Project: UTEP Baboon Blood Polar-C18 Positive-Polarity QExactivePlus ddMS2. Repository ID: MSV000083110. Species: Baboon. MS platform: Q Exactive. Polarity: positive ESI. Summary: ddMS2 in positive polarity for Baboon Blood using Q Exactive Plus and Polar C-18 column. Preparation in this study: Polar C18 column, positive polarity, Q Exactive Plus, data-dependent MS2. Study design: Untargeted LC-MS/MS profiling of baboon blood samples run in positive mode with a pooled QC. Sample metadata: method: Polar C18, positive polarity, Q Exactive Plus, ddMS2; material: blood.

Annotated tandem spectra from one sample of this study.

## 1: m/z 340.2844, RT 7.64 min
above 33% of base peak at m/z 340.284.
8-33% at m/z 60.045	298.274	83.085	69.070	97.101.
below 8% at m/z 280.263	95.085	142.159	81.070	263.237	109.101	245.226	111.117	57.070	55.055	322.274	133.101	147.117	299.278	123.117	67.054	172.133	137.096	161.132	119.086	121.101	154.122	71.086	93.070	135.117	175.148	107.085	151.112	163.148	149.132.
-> Ion C20H38NO3+, likely [M+H]+ of C20H37NO3; structure open. (p = 0.80).
Peak assignments: 340.284: precursor; 322.274: C20H36NO2+ (H2O lost); 298.274: C18H36NO2+ (C2H2O lost); 280.263: C18H34NO+ (C2H4O2 lost); 263.237: C18H31O+ (C2H7NO2 lost); 245.226: C18H29+ (C2H9NO3 lost); 175.148: C13H19+ (C7H19NO3 lost); 172.133: C9H18NO2+ (C11H20O lost); 163.148: C12H19+ (C8H19NO3 lost); 161.132: C12H17+ (C8H21NO3 lost); 154.122: C9H16NO+ (C11H22O2 lost); 151.112: C10H15O+ (C10H23NO2 lost); 149.132: C11H17+ (C9H21NO3 lost); 147.117: C11H15+ (C9H23NO3 lost); 142.159: C9H20N+ (C11H18O3 lost); 137.096: C9H13O+; 135.117: C10H15+; 133.101: C10H13+; 123.117: C9H15+; 121.101: C9H13+; 119.086: C9H11+; 111.117: C8H15+; 109.101: C8H13+; 107.085: C8H11+; 97.101: C7H13+; 95.085: C7H11+; 93.070: C7H9+; 83.085: C6H11+; 81.070: C6H9+; 71.086: C5H11+; 69.070: C5H9+; 67.054: C5H7+; 60.045: C2H6NO+; 57.070: C4H9+; 55.055: C4H7+

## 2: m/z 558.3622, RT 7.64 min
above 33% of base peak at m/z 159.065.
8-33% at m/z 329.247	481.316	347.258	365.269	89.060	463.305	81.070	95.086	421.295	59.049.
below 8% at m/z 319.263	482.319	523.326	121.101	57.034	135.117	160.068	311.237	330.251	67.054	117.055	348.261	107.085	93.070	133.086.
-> Composition C29H52NO9+; not identified further. This ion alone may not settle the call. (p = 0.91).
Peak assignments: 523.326: C29H47O8+ (H2O + NH3 lost); 481.316: C27H45O7+ (C2H7NO2 lost); 463.305: C27H43O6+ (C2H9NO3 lost); 421.295: C25H41O5+ (C4H11NO4 lost); 365.269: C22H37O4+ (C7H15NO5 lost); 347.258: C22H35O3+; 319.263: C21H35O2+; 159.065: C7H11O4+; 135.117: C10H15+; 133.086: C6H13O3+; 121.101: C9H13+; 117.055: C5H9O3+; 107.085: C8H11+; 95.086: C7H11+; 93.070: C7H9+; 89.060: C4H9O2+; 81.070: C6H9+; 67.054: C5H7+; 59.049: C3H7O+; 57.034: C3H5O+

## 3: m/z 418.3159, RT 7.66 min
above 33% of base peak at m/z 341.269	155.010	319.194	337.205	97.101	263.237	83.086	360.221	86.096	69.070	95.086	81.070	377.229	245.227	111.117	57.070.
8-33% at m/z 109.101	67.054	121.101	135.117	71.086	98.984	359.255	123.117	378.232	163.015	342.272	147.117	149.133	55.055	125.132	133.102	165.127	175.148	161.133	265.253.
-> Composition C22H44NO6+; not identified further. (p = 0.97).
Peak assignments: 341.269: C20H37O4+ (C2H7NO2 lost); 265.253: C18H33O+ (C4H11NO5 lost); 175.148: C13H19+; 165.127: C11H17O+; 161.133: C12H17+; 149.133: C11H17+; 147.117: C11H15+; 135.117: C10H15+; 133.102: C10H13+; 125.132: C9H17+; 123.117: C9H15+; 121.101: C9H13+; 111.117: C8H15+; 109.101: C8H13+; 97.101: C7H13+; 95.086: C7H11+; 83.086: C6H11+; 81.070: C6H9+; 71.086: C5H11+; 69.070: C5H9+; 67.054: C5H7+; 57.070: C4H9+; 55.055: C4H7+

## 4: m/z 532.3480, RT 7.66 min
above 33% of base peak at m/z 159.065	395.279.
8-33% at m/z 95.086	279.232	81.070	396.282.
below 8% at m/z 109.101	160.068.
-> Ion C27H50NO9+, likely [M+NH4]+ of C27H46O9; structure open. (p = 1.00).
Peak assignments: 395.279: C23H39O5+ (C4H11NO4 lost); 279.232: C18H31O2+; 159.065: C7H11O4+; 109.101: C8H13+; 95.086: C7H11+; 81.070: C6H9+

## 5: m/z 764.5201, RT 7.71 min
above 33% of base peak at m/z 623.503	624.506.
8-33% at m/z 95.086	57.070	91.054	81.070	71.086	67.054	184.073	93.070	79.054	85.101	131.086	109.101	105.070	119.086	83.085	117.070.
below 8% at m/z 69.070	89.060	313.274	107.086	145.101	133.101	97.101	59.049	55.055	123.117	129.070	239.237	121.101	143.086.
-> Composition C43H75NO8P+; not identified further. Class: Glycerophospholipids. (p = 1.00).
Peak assignments: 623.503: C41H67O4+ (C2H8NO4P lost); 313.274: C19H37O3+; 239.237: C16H31O+; 184.073: C5H15NO4P+; 145.101: C11H13+; 143.086: C11H11+; 133.101: C10H13+; 131.086: C10H11+; 129.070: C10H9+; 123.117: C9H15+; 121.101: C9H13+; 119.086: C9H11+; 117.070: C9H9+; 109.101: C8H13+; 107.086: C8H11+; 105.070: C8H9+; 97.101: C7H13+; 95.086: C7H11+; 93.070: C7H9+; 91.054: C7H7+; 85.101: C6H13+; 83.085: C6H11+; 81.070: C6H9+; 79.054: C6H7+; 71.086: C5H11+; 69.070: C5H9+; 67.054: C5H7+; 59.049: C3H7O+; 57.070: C4H9+; 55.055: C4H7+

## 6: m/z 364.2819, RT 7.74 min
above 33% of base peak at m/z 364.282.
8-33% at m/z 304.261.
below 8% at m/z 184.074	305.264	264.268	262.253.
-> No confident match or formula.

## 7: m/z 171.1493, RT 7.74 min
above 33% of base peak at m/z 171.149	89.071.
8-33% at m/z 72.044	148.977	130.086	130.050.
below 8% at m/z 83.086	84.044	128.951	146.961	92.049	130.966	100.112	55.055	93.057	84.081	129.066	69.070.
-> Ion C9H19N2O+, likely [M+H]+ of C9H18N2O; structure open. (p = 0.92).
Possible structures for C9H18N2O [M+H]+ (probability): 3-Cyclohexyl-1,1-dimethylurea, CN(C)C(=O)NC1CCCCC1: 40%; not listed: 60%
Peak assignments: 171.149: precursor; 100.112: C6H14N+ (C3H5NO lost); 92.049: C6H6N+ (C3H13NO lost); 89.071: C3H9N2O+ (C6H10 lost); 84.081: C5H10N+ (C4H9NO lost); 84.044: C4H6NO+ (C5H13N lost); 83.086: C6H11+ (C3H8N2O lost); 72.044: C3H6NO+ (C6H13N lost); 69.070: C5H9+ (C4H10N2O lost); 55.055: C4H7+ (C5H12N2O lost)

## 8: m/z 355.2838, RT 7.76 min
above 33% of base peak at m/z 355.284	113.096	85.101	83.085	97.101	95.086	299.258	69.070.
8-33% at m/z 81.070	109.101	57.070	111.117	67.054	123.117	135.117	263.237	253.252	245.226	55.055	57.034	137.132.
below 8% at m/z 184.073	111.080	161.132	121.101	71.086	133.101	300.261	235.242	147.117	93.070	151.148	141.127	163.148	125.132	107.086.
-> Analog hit: MG 16:1 | [M+H-H2O]+ | delta +44.0262 | +C2H4O. That gives C21H39O4+. Treat the relationship as a lead only.
Peak assignments: 355.284: precursor; 263.237: C18H31O+ (C3H8O3 lost); 163.148: C12H19+ (C9H20O4 lost); 151.148: C11H19+; 141.127: C9H17O+; 137.132: C10H17+; 135.117: C10H15+; 125.132: C9H17+; 123.117: C9H15+; 121.101: C9H13+; 113.096: C7H13O+; 111.117: C8H15+; 111.080: C7H11O+; 109.101: C8H13+; 107.086: C8H11+; 97.101: C7H13+; 95.086: C7H11+; 93.070: C7H9+; 85.101: C6H13+; 83.085: C6H11+; 81.070: C6H9+; 71.086: C5H11+; 69.070: C5H9+; 67.054: C5H7+; 57.070: C4H9+; 57.034: C3H5O+; 55.055: C4H7+

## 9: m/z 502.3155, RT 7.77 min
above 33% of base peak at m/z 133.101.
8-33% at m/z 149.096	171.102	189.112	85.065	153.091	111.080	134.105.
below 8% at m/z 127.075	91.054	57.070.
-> C29H40O6, [M+NH4]+: CCCc1ccc(C2OC(C(O)CO)C3OC(c4ccc(CCC)cc4)OC(CCC)C3O2)cc1 or an isomer (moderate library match).
Peak assignments: 189.112: C9H17O4+; 171.102: C9H15O3+; 153.091: C9H13O2+; 149.096: C10H13O+; 133.101: C10H13+; 91.054: C7H7+; 85.065: C5H9O+

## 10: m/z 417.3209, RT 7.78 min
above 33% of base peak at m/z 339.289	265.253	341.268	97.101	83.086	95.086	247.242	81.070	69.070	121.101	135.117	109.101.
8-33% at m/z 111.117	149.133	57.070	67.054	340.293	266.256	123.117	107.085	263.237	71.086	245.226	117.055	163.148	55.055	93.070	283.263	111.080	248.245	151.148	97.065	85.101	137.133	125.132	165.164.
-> Ion C23H45O6+, likely [M+H]+ of C23H44O6; structure open. (p = 0.96).
Peak assignments: 341.268: C20H37O4+ (C3H8O2 lost); 339.289: C21H39O3+ (C2H6O3 lost); 283.263: C18H35O2+ (C5H10O4 lost); 265.253: C18H33O+ (C5H12O5 lost); 165.164: C12H21+; 163.148: C12H19+; 151.148: C11H19+; 149.133: C11H17+; 137.133: C10H17+; 135.117: C10H15+; 125.132: C9H17+; 123.117: C9H15+; 121.101: C9H13+; 117.055: C5H9O3+; 111.117: C8H15+; 111.080: C7H11O+; 109.101: C8H13+; 107.085: C8H11+; 97.101: C7H13+; 97.065: C6H9O+; 95.086: C7H11+; 93.070: C7H9+; 85.101: C6H13+; 83.086: C6H11+; 81.070: C6H9+; 71.086: C5H11+; 69.070: C5H9+; 67.054: C5H7+; 57.070: C4H9+; 55.055: C4H7+

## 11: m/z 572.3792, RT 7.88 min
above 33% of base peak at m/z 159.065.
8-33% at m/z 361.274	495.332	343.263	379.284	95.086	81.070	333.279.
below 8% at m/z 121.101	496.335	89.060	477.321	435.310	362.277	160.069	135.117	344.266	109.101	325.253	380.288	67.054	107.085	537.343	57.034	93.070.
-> Ion C30H54NO9+, likely [M+NH4]+ of C30H50O9; structure open. (p = 0.98).
Peak assignments: 537.343: C30H49O8+ (H2O + NH3 lost); 495.332: C28H47O7+ (C2H7NO2 lost); 477.321: C28H45O6+ (C2H9NO3 lost); 435.310: C26H43O5+ (C4H11NO4 lost); 379.284: C23H39O4+ (C7H15NO5 lost); 361.274: C23H37O3+; 333.279: C22H37O2+; 159.065: C7H11O4+; 135.117: C10H15+; 121.101: C9H13+; 109.101: C8H13+; 107.085: C8H11+; 95.086: C7H11+; 93.070: C7H9+; 89.060: C4H9O2+; 81.070: C6H9+; 67.054: C5H7+; 57.034: C3H5O+

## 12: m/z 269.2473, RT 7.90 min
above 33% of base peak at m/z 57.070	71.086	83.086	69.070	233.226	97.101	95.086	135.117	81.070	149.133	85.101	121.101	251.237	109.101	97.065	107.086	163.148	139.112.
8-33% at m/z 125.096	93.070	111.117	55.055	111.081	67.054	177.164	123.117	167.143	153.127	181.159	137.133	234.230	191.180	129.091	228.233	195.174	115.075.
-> Composition C17H33O2+; not identified further. Class: Fatty Acyls. (p = 1.00).
Peak assignments: 251.237: C17H31O+ (H2O lost); 233.226: C17H29+ (2 H2O lost); 195.174: C13H23O+ (C4H10O lost); 191.180: C14H23+ (C3H10O2 lost); 181.159: C12H21O+ (C5H12O lost); 167.143: C11H19O+ (C6H14O lost); 153.127: C10H17O+ (C7H16O lost); 139.112: C9H15O+ (C8H18O lost); 137.133: C10H17+ (C7H16O2 lost); 135.117: C10H15+ (C7H18O2 lost); 129.091: C7H13O2+ (C10H20 lost); 125.096: C8H13O+ (C9H20O lost); 123.117: C9H15+ (C8H18O2 lost); 121.101: C9H13+ (C8H20O2 lost); 115.075: C6H11O2+ (C11H22 lost); 111.117: C8H15+ (C9H18O2 lost); 111.081: C7H11O+ (C10H22O lost); 109.101: C8H13+ (C9H20O2 lost); 107.086: C8H11+ (C9H22O2 lost); 97.101: C7H13+ (C10H20O2 lost); 97.065: C6H9O+ (C11H24O lost); 95.086: C7H11+ (C10H22O2 lost); 93.070: C7H9+ (C10H24O2 lost); 85.101: C6H13+ (C11H20O2 lost); 83.086: C6H11+ (C11H22O2 lost); 81.070: C6H9+ (C11H24O2 lost); 71.086: C5H11+ (C12H22O2 lost); 69.070: C5H9+; 67.054: C5H7+; 57.070: C4H9+; 55.055: C4H7+

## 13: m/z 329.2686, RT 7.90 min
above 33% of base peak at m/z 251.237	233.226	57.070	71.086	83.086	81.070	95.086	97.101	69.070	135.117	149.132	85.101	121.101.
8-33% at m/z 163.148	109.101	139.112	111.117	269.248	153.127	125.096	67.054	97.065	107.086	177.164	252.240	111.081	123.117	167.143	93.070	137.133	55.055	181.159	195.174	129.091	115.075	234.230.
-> Ion C19H37O4+, likely [M+H]+ of C19H36O4; structure open. (p = 0.99).
Peak assignments: 269.248: C17H33O2+ (C2H4O2 lost); 251.237: C17H31O+ (C2H6O3 lost); 233.226: C17H29+ (C2H8O4 lost); 195.174: C13H23O+ (C6H14O3 lost); 181.159: C12H21O+ (C7H16O3 lost); 177.164: C13H21+ (C6H16O4 lost); 167.143: C11H19O+ (C8H18O3 lost); 163.148: C12H19+ (C7H18O4 lost); 153.127: C10H17O+ (C9H20O3 lost); 149.132: C11H17+ (C8H20O4 lost); 139.112: C9H15O+ (C10H22O3 lost); 137.133: C10H17+ (C9H20O4 lost); 135.117: C10H15+ (C9H22O4 lost); 129.091: C7H13O2+; 125.096: C8H13O+; 123.117: C9H15+; 121.101: C9H13+; 115.075: C6H11O2+; 111.117: C8H15+; 111.081: C7H11O+; 109.101: C8H13+; 107.086: C8H11+; 97.101: C7H13+; 97.065: C6H9O+; 95.086: C7H11+; 93.070: C7H9+; 85.101: C6H13+; 83.086: C6H11+; 81.070: C6H9+; 71.086: C5H11+; 69.070: C5H9+; 67.054: C5H7+; 57.070: C4H9+; 55.055: C4H7+

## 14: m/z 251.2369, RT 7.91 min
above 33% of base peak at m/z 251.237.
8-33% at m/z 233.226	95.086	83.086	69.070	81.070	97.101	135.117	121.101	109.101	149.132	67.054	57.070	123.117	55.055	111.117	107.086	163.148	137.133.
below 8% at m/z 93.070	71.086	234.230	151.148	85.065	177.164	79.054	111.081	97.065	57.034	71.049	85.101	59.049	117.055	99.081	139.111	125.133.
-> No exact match. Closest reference: FA 18:1 ([M+H-H2O]+ 265.2526), shifted by -14.0157 (-CH2). That gives C17H31O+. Co-elutes with 12, which gives this ion as a fragment: possibly formed in the source.
Peak assignments: 251.237: precursor; 233.226: C17H29+ (H2O lost); 177.164: C13H21+ (C4H10O lost); 163.148: C12H19+ (C5H12O lost); 151.148: C11H19+ (C6H12O lost); 149.132: C11H17+ (C6H14O lost); 139.111: C9H15O+ (C8H16 lost); 137.133: C10H17+ (C7H14O lost); 135.117: C10H15+ (C7H16O lost); 125.133: C9H17+ (C8H14O lost); 123.117: C9H15+ (C8H16O lost); 121.101: C9H13+ (C8H18O lost); 111.117: C8H15+ (C9H16O lost); 111.081: C7H11O+ (C10H20 lost); 109.101: C8H13+ (C9H18O lost); 107.086: C8H11+ (C9H20O lost); 99.081: C6H11O+ (C11H20 lost); 97.101: C7H13+ (C10H18O lost); 97.065: C6H9O+ (C11H22 lost); 95.086: C7H11+ (C10H20O lost); 93.070: C7H9+ (C10H22O lost); 85.101: C6H13+ (C11H18O lost); 85.065: C5H9O+ (C12H22 lost); 83.086: C6H11+ (C11H20O lost); 81.070: C6H9+ (C11H22O lost); 79.054: C6H7+ (C11H24O lost); 71.086: C5H11+ (C12H20O lost); 71.049: C4H7O+ (C13H24 lost); 69.070: C5H9+ (C12H22O lost); 67.054: C5H7+ (C12H24O lost); 57.070: C4H9+ (C13H22O lost); 57.034: C3H5O+ (C14H26 lost); 55.055: C4H7+ (C13H24O lost)

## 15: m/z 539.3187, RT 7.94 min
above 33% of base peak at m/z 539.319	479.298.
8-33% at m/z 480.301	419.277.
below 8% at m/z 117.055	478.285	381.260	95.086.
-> Ion C27H48NaO9+, likely [M+Na]+ of C27H48O9; structure open. (p = 0.98).
Peak assignments: 539.319: precursor; 479.298: C25H44NaO7+ (C2H4O2 lost); 419.277: C23H40NaO5+ (C4H8O4 lost); 381.260: C20H38NaO5+ (C7H10O4 lost); 117.055: C5H9O3+; 95.086: C7H11+

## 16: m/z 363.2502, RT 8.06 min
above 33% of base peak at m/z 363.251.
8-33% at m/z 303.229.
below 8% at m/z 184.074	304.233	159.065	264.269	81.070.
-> Ion C20H36NaO4+, likely [M+Na]+ of C20H36O4; structure open. (p = 0.97).
Possible structures for C20H36O4 [M+Na]+ (probability): 12-acetyloxyoctadec-9-enoic acid, CCCCCCC(CC=CCCCCCCCC(=O)O)OC(C)=O: 11%; 8-acetyloxyoctadec-9-enoic acid, CCCCCCCCC=CC(CCCCCCC(=O)O)OC(C)=O: 7%; CCCCCCC(C)C(C)CC(CC1CCCC(=O)O1)OC(C)=O (in silico): 3%; not listed: 79%
Peak assignments: 363.251: precursor; 303.229: C18H32NaO2+ (C2H4O2 lost); 159.065: C7H11O4+; 81.070: C6H9+

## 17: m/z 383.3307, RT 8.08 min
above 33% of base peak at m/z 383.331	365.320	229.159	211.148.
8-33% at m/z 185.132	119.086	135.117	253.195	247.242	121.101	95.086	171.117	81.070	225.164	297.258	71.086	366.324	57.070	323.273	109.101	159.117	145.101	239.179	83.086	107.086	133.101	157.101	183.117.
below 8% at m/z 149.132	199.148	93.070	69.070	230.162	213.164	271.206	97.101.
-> Composition C27H43O+; not identified further. (p = 1.00).
Peak assignments: 383.331: precursor; 365.320: C27H41+ (H2O lost); 323.273: C24H35+ (C3H8O lost); 297.258: C22H33+ (C5H10O lost); 271.206: C19H27O+ (C8H16 lost); 253.195: C19H25+ (C8H18O lost); 247.242: C18H31+ (C9H12O lost); 239.179: C18H23+ (C9H20O lost); 229.159: C16H21O+ (C11H22 lost); 225.164: C17H21+ (C10H22O lost); 213.164: C16H21+ (C11H22O lost); 211.148: C16H19+ (C11H24O lost); 199.148: C15H19+ (C12H24O lost); 185.132: C14H17+ (C13H26O lost); 183.117: C14H15+; 171.117: C13H15+; 159.117: C12H15+; 157.101: C12H13+; 149.132: C11H17+; 145.101: C11H13+; 135.117: C10H15+; 133.101: C10H13+; 121.101: C9H13+; 119.086: C9H11+; 109.101: C8H13+; 107.086: C8H11+; 97.101: C7H13+; 95.086: C7H11+; 93.070: C7H9+; 83.086: C6H11+; 81.070: C6H9+; 71.086: C5H11+; 69.070: C5H9+; 57.070: C4H9+

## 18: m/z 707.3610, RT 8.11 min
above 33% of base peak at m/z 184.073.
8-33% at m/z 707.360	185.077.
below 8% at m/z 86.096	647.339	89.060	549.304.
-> No confident match or formula.
